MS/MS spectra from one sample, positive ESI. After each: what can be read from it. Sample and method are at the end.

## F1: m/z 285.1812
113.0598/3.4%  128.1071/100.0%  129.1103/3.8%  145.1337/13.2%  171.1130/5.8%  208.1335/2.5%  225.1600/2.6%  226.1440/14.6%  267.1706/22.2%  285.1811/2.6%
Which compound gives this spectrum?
Ion formula probably C14H25N2O4+. Another ion of the same compound would help confirm this. tR 141 s.
Peak formulas, by exact mass: 128.1071 = C7H14NO+; 145.1337 = C7H17N2O+; 171.1130 = C8H15N2O2+; 226.1440 = C12H20NO3+ (loss of C2H5NO); 267.1706 = C14H23N2O3+ (loss of H2O); 285.1811 = precursor

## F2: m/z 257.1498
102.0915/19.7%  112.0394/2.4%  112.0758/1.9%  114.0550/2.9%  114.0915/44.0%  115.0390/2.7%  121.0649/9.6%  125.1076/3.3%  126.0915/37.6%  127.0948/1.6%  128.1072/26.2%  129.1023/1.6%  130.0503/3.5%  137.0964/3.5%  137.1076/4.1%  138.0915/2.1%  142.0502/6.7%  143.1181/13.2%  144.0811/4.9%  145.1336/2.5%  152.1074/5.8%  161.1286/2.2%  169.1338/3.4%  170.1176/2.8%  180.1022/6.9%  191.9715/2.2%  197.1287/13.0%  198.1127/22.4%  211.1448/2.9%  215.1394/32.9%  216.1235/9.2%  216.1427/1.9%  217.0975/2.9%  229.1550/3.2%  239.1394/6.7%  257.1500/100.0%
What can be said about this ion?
Ion formula probably C12H21N2O4+. tR 110 s.
Peak formulas, by exact mass: 102.0915 = C5H12NO+; 112.0394 = C5H6NO2+; 112.0758 = C6H10NO+; 114.0550 = C5H8NO2+; 114.0915 = C6H12NO+; 115.0390 = C5H7O3+; 121.0649 = C8H9O+; 125.1076 = C7H13N2+; 126.0915 = C7H12NO+; 128.1072 = C7H14NO+; 130.0503 = C5H8NO3+; 137.0964 = C9H13O+; 137.1076 = C8H13N2+; 138.0915 = C8H12NO+; 142.0502 = C6H8NO3+; 143.1181 = C7H15N2O+; 144.0811 = C10H10N+; 145.1336 = C7H17N2O+; 152.1074 = C9H14NO+; 161.1286 = C7H17N2O2+ (loss of C5H4O2); 169.1338 = C9H17N2O+ (loss of C3H4O3); 170.1176 = C9H16NO2+ (loss of C3H5NO2); 180.1022 = C10H14NO2+ (loss of C2H7NO2); 197.1287 = C10H17N2O2+ (loss of C2H4O2); 198.1127 = C10H16NO3+ (loss of C2H5NO); 211.1448 = C11H19N2O2+ (loss of CH2O2); 215.1394 = C10H19N2O3+ (loss of C2H2O); 216.1235 = C10H18NO4+ (loss of C2H3N); 229.1550 = C11H21N2O3+ (loss of CO); 239.1394 = C12H19N2O3+ (loss of H2O); 257.1500 = precursor
Ranked candidates for C12H22N2O5 [M+H-H2O]+: CC(=O)NCCCCCNC(CCC(=O)O)C(=O)O (0.30); other (0.70)

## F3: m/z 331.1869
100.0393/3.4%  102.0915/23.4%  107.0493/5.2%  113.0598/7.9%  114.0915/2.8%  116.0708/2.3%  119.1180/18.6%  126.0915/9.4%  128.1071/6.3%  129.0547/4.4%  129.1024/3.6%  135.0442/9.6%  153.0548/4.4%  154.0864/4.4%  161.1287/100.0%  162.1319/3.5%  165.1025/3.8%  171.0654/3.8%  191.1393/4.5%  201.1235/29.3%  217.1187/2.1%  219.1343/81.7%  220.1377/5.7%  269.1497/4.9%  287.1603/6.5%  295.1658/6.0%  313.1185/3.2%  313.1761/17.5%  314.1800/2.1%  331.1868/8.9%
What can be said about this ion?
Ion formula probably C15H27N2O6+. tR 134 s.
Peak formulas, by exact mass: 102.0915 = C5H12NO+; 107.0493 = C7H7O+; 113.0598 = C6H9O2+; 119.1180 = C5H15N2O+; 126.0915 = C7H12NO+; 128.1071 = C7H14NO+; 129.0547 = C6H9O3+; 135.0442 = C8H7O2+; 153.0548 = C8H9O3+; 154.0864 = C8H12NO2+; 161.1287 = C7H17N2O2+; 191.1393 = C8H19N2O3+; 201.1235 = C9H17N2O3+; 219.1343 = C9H19N2O4+; 269.1497 = C13H21N2O4+ (loss of C2H6O2); 287.1603 = C13H23N2O5+ (loss of C2H4O); 295.1658 = C15H23N2O4+ (loss of 2 H2O); 313.1761 = C15H25N2O5+ (loss of H2O); 331.1868 = precursor

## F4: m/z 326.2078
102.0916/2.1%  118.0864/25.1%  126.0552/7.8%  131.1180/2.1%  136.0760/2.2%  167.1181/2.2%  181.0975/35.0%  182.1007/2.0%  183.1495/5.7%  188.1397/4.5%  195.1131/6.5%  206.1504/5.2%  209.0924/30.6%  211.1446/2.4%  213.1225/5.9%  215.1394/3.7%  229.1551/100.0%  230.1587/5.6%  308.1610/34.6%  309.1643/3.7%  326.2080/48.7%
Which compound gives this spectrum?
C16H28N3O4+; most likely C16H27N3O4 as [M+H]+. No structure assigned. Likely class: Polypeptides. tR 101 s.
Peak formulas, by exact mass: 118.0864 = C5H12NO2+; 126.0552 = C6H8NO2+; 181.0975 = C9H13N2O2+; 183.1495 = C10H19N2O+; 188.1397 = C8H18N3O2+; 195.1131 = C10H15N2O2+; 206.1504 = C8H20N3O3+; 209.0924 = C10H13N2O3+; 213.1225 = C10H17N2O3+; 229.1551 = C11H21N2O3+ (loss of C5H7NO); 326.2080 = precursor
Ranked candidates for C16H27N3O4 [M+H]+: Pro-Pro-Ile, CCC(C)C(NC(=O)C1CCCN1C(=O)C1CCCN1)C(=O)O (0.20); Pro-Pro-Leu, CC(C)CC(NC(=O)C1CCCN1C(=O)C1CCCN1)C(=O)O (0.08); other (0.72)

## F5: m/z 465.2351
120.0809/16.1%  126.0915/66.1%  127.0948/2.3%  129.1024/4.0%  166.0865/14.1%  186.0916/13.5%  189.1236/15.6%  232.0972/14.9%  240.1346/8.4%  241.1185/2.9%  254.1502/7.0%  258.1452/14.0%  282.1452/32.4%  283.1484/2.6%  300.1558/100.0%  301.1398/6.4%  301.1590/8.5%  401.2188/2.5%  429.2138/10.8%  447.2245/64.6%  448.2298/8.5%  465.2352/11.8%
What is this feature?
C22H33N4O7+; most likely C22H32N4O7 as [M+H]+. No structure assigned. tR 142 s.
Peak formulas, by exact mass: 120.0809 = C8H10N+; 126.0915 = C7H12NO+; 166.0865 = C9H12NO2+; 186.0916 = C12H12NO+; 189.1236 = C8H17N2O3+; 232.0972 = C13H14NO3+; 240.1346 = C11H18N3O3+; 254.1502 = C12H20N3O3+; 258.1452 = C11H20N3O4+; 282.1452 = C13H20N3O4+; 300.1558 = C13H22N3O5+; 301.1398 = C13H21N2O6+; 429.2138 = C22H29N4O5+ (loss of 2 H2O); 447.2245 = C22H31N4O6+ (loss of H2O); 465.2352 = precursor

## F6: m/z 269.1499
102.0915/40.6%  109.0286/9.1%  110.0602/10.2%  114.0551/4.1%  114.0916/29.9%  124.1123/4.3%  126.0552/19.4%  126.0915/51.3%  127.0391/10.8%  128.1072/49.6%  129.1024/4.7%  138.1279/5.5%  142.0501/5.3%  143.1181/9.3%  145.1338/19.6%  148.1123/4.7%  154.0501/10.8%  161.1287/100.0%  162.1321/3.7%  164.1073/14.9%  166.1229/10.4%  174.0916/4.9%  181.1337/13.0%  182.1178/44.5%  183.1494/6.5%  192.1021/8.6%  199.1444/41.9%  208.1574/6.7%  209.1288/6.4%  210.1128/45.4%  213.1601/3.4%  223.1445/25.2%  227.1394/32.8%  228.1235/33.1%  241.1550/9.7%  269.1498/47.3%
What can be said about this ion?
Ion formula probably C13H21N2O4+. tR 125 s.
Peak formulas, by exact mass: 102.0915 = C5H12NO+; 109.0286 = C6H5O2+; 110.0602 = C6H8NO+; 114.0551 = C5H8NO2+; 114.0916 = C6H12NO+; 124.1123 = C8H14N+; 126.0552 = C6H8NO2+; 126.0915 = C7H12NO+; 127.0391 = C6H7O3+; 128.1072 = C7H14NO+; 129.1024 = C6H13N2O+; 138.1279 = C9H16N+; 142.0501 = C6H8NO3+; 143.1181 = C7H15N2O+; 145.1338 = C7H17N2O+; 148.1123 = C10H14N+; 154.0501 = C7H8NO3+; 161.1287 = C7H17N2O2+; 164.1073 = C10H14NO+; 166.1229 = C10H16NO+; 174.0916 = C11H12NO+ (loss of C2H9NO3); 181.1337 = C10H17N2O+ (loss of C3H4O3); 182.1178 = C10H16NO2+ (loss of C3H5NO2); 183.1494 = C10H19N2O+ (loss of C3H2O3); 192.1021 = C11H14NO2+ (loss of C2H7NO2); 199.1444 = C10H19N2O2+ (loss of C3H2O2); 209.1288 = C11H17N2O2+ (loss of C2H4O2); 210.1128 = C11H16NO3+ (loss of C2H5NO); 223.1445 = C12H19N2O2+ (loss of CH2O2); 227.1394 = C11H19N2O3+ (loss of C2H2O); 228.1235 = C11H18NO4+ (loss of C2H3N); 241.1550 = C12H21N2O3+ (loss of CO); 269.1498 = precursor

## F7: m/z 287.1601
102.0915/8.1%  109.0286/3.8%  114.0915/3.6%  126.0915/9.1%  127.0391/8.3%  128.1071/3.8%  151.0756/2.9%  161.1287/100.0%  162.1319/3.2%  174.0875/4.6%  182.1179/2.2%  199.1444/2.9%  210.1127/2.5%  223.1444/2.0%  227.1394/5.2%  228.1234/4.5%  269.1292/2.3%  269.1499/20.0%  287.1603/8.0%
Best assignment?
C13H23N2O5+; most likely C13H22N2O5 as [M+H]+. No structure assigned. tR 133 s.
Peak formulas, by exact mass: 102.0915 = C5H12NO+; 126.0915 = C7H12NO+; 127.0391 = C6H7O3+; 161.1287 = C7H17N2O2+; 227.1394 = C11H19N2O3+ (loss of C2H4O2); 228.1234 = C11H18NO4+ (loss of C2H5NO); 269.1499 = C13H21N2O4+ (loss of H2O); 287.1603 = precursor

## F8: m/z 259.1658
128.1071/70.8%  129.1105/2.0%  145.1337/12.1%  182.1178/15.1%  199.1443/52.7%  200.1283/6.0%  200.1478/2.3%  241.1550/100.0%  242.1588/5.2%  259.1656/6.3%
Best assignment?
C12H23N2O4+; most likely C12H22N2O4 as [M+H]+. No structure assigned. tR 82 s.
Peak formulas, by exact mass: 128.1071 = C7H14NO+; 145.1337 = C7H17N2O+; 182.1178 = C10H16NO2+ (loss of C2H7NO2); 199.1443 = C10H19N2O2+ (loss of C2H4O2); 200.1283 = C10H18NO3+ (loss of C2H5NO); 241.1550 = C12H21N2O3+ (loss of H2O); 259.1656 = precursor
Ranked candidates for C12H22N2O4 [M+H]+: CC(=O)NCCCCCNC(=O)CCCC(=O)O (in silico) (0.17); other (0.83)

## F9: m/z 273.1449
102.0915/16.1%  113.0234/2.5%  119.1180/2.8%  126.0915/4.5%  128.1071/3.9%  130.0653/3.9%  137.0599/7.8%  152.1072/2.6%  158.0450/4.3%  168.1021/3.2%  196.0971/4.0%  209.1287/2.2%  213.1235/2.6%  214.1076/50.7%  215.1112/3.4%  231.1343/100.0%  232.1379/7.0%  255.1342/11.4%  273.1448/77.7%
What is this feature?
Ion formula probably C12H21N2O5+. tR 105 s.
Peak formulas, by exact mass: 102.0915 = C5H12NO+; 126.0915 = C7H12NO+; 137.0599 = C8H9O2+; 158.0450 = C6H8NO4+; 214.1076 = C10H16NO4+ (loss of C2H5NO); 231.1343 = C10H19N2O4+ (loss of C2H2O); 255.1342 = C12H19N2O4+ (loss of H2O); 273.1448 = precursor

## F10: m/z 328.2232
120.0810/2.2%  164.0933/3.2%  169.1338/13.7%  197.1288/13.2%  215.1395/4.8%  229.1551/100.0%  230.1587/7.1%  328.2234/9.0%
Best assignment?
C16H30N3O4+; most likely C16H29N3O4 as [M+H]+. No structure assigned. Likely class: Carboxylic acids and derivatives. tR 121 s.
Peak formulas, by exact mass: 169.1338 = C9H17N2O+; 197.1288 = C10H17N2O2+; 215.1395 = C10H19N2O3+; 229.1551 = C11H21N2O3+ (loss of C5H9NO); 328.2234 = precursor
Ranked candidates for C16H29N3O4 [M+H]+: Diprotin B, CC(C)CC(NC(=O)C1CCCN1C(=O)C(N)C(C)C)C(=O)O (0.50); CCC(C)C(NC(=O)C1CCCN1C(=O)C(N)C(C)C)C(=O)O (0.31); other (0.19)

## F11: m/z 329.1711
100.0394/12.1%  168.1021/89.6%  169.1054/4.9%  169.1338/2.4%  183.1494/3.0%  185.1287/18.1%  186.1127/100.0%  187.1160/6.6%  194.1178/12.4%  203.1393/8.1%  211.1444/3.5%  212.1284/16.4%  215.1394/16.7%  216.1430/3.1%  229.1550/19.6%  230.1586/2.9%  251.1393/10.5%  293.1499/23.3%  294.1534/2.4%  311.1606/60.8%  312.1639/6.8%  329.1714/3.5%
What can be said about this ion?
Ion formula probably C15H25N2O6+. tR 125 s.
Peak formulas, by exact mass: 100.0394 = C4H6NO2+; 168.1021 = C9H14NO2+; 185.1287 = C9H17N2O2+; 186.1127 = C9H16NO3+; 194.1178 = C11H16NO2+; 203.1393 = C9H19N2O3+; 212.1284 = C11H18NO3+; 215.1394 = C10H19N2O3+; 229.1550 = C11H21N2O3+; 251.1393 = C13H19N2O3+ (loss of C2H6O3); 293.1499 = C15H21N2O4+ (loss of 2 H2O); 311.1606 = C15H23N2O5+ (loss of H2O); 329.1714 = precursor

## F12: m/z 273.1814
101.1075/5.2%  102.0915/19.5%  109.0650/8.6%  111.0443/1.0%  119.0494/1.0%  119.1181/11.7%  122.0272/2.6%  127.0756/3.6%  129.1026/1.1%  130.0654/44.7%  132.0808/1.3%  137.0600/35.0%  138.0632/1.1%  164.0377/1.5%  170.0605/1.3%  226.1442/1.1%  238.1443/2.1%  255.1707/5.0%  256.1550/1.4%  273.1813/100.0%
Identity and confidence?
Ion formula probably C13H25N2O4+. tR 100 s.
Peak formulas, by exact mass: 101.1075 = C5H13N2+; 102.0915 = C5H12NO+; 109.0650 = C7H9O+; 119.1181 = C5H15N2O+; 127.0756 = C7H11O2+; 130.0654 = C9H8N+; 137.0600 = C8H9O2+; 238.1443 = C13H20NO3+ (loss of H2O + NH3); 255.1707 = C13H23N2O3+ (loss of H2O); 273.1813 = precursor

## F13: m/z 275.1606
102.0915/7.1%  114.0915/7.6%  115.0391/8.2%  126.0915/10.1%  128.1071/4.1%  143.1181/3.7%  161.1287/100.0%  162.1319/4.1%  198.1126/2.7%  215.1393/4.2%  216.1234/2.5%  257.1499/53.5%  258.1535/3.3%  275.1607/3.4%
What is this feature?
Ion formula probably C12H23N2O5+. tR 115 s.
Peak formulas, by exact mass: 102.0915 = C5H12NO+; 114.0915 = C6H12NO+; 115.0391 = C5H7O3+; 126.0915 = C7H12NO+; 128.1071 = C7H14NO+; 161.1287 = C7H17N2O2+; 215.1393 = C10H19N2O3+ (loss of C2H4O2); 257.1499 = C12H21N2O4+ (loss of H2O); 275.1607 = precursor

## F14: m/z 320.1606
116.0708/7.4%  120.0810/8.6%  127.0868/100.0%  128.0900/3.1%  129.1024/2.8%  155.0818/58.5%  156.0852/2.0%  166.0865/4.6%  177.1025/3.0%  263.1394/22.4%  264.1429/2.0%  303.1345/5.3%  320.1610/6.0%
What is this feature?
Composition C16H22N3O4+; not identified further. Likely class: Polypeptides. tR 124 s.
Peak formulas, by exact mass: 116.0708 = C5H10NO2+; 120.0810 = C8H10N+; 127.0868 = C6H11N2O+; 155.0818 = C7H11N2O2+; 166.0865 = C9H12NO2+; 263.1394 = C14H19N2O3+ (loss of C2H3NO); 303.1345 = C16H19N2O4+ (loss of NH3); 320.1610 = precursor

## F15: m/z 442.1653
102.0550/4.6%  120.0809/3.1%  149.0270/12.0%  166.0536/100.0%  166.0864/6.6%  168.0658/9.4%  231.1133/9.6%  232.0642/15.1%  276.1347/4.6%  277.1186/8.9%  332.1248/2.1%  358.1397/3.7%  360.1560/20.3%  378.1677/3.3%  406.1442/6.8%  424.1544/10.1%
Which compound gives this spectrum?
C19H28N3O7S+; most likely C19H27N3O7S as [M+H]+. No structure assigned. Likely class: Carboxylic acids and derivatives. tR 81 s.
Peak formulas, by exact mass: 102.0550 = C4H8NO2+; 149.0270 = C5H9O3S+; 166.0536 = C5H12NO3S+; 166.0864 = C9H12NO2+; 168.0658 = C8H10NO3+; 231.1133 = C13H15N2O2+; 232.0642 = C9H14NO4S+; 276.1347 = C14H18N3O3+; 277.1186 = C14H17N2O4+; 360.1560 = C18H22N3O5+ (loss of CH6O2S); 406.1442 = C19H24N3O5S+ (loss of 2 H2O); 424.1544 = C19H26N3O6S+ (loss of H2O)

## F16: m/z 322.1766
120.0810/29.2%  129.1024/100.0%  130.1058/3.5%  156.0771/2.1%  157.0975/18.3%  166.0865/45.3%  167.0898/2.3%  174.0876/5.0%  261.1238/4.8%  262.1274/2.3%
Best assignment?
C16H24N3O4+; most likely C16H23N3O4 as [M+H]+. No structure assigned. tR 139 s.
Peak formulas, by exact mass: 120.0810 = C8H10N+; 129.1024 = C6H13N2O+; 157.0975 = C7H13N2O2+; 166.0865 = C9H12NO2+; 174.0876 = C6H12N3O3+; 261.1238 = C14H17N2O3+ (loss of C2H7NO)

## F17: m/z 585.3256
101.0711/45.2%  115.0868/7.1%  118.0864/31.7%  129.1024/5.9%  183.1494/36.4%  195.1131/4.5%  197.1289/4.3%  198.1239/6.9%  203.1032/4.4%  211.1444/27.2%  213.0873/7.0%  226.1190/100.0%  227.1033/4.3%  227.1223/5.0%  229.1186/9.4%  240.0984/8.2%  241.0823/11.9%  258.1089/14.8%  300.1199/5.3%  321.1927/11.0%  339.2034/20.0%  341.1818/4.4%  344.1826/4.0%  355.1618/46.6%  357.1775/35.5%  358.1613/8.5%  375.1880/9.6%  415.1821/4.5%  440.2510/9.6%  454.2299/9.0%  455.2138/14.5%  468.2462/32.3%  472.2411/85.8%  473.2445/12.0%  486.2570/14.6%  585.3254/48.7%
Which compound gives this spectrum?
C26H45N6O9+; most likely C26H44N6O9 as [M+H]+. No structure assigned. tR 131 s.
Peak formulas, by exact mass: 101.0711 = C4H9N2O+; 115.0868 = C5H11N2O+; 118.0864 = C5H12NO2+; 129.1024 = C6H13N2O+; 183.1494 = C10H19N2O+; 195.1131 = C10H15N2O2+; 197.1289 = C10H17N2O2+; 198.1239 = C9H16N3O2+; 211.1444 = C11H19N2O2+; 226.1190 = C10H16N3O3+; 240.0984 = C10H14N3O4+; 258.1089 = C10H16N3O5+; 300.1199 = C12H18N3O6+; 321.1927 = C16H25N4O3+; 339.2034 = C16H27N4O4+; 355.1618 = C15H23N4O6+; 357.1775 = C15H25N4O6+; 358.1613 = C15H24N3O7+; 375.1880 = C15H27N4O7+; 415.1821 = C17H27N4O8+; 440.2510 = C20H34N5O6+; 454.2299 = C20H32N5O7+; 455.2138 = C20H31N4O8+; 468.2462 = C21H34N5O7+; 472.2411 = C20H34N5O8+; 486.2570 = C21H36N5O8+ (loss of C5H9NO); 585.3254 = precursor
Ranked candidates for C26H44N6O9 [M+H]+: CC(C)CC(N)C(=O)N1CCCC1C(=O)NC(CCC(N)=O)C(=O)NC(CCC(=O)O)C(=O)NC(C(=O)O)C(C)C (in silico) (0.11); CCC(C)C(N)C(=O)N1CCCC1C(=O)NC(CCC(N)=O)C(=O)NC(CCC(=O)O)C(=O)NC(C(=O)O)C(C)C (in silico) (0.06); other (0.83)

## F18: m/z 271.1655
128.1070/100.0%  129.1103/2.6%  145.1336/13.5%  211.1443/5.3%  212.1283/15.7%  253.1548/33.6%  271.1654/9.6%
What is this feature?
Ion formula probably C13H23N2O4+. Another ion of the same compound would help confirm this. tR 119 s.
Peak formulas, by exact mass: 128.1070 = C7H14NO+; 145.1336 = C7H17N2O+; 211.1443 = C11H19N2O2+ (loss of C2H4O2); 212.1283 = C11H18NO3+ (loss of C2H5NO); 253.1548 = C13H21N2O3+ (loss of H2O); 271.1654 = precursor

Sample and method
Species: Streptomyces sp.
Instrument: Q Exactive
Sample: extract: methanol; time: 14 days; method: C18 reversed phase, positive mode DDA, Q Exactive; material: culture extract; medium: ISP-2 agar
Data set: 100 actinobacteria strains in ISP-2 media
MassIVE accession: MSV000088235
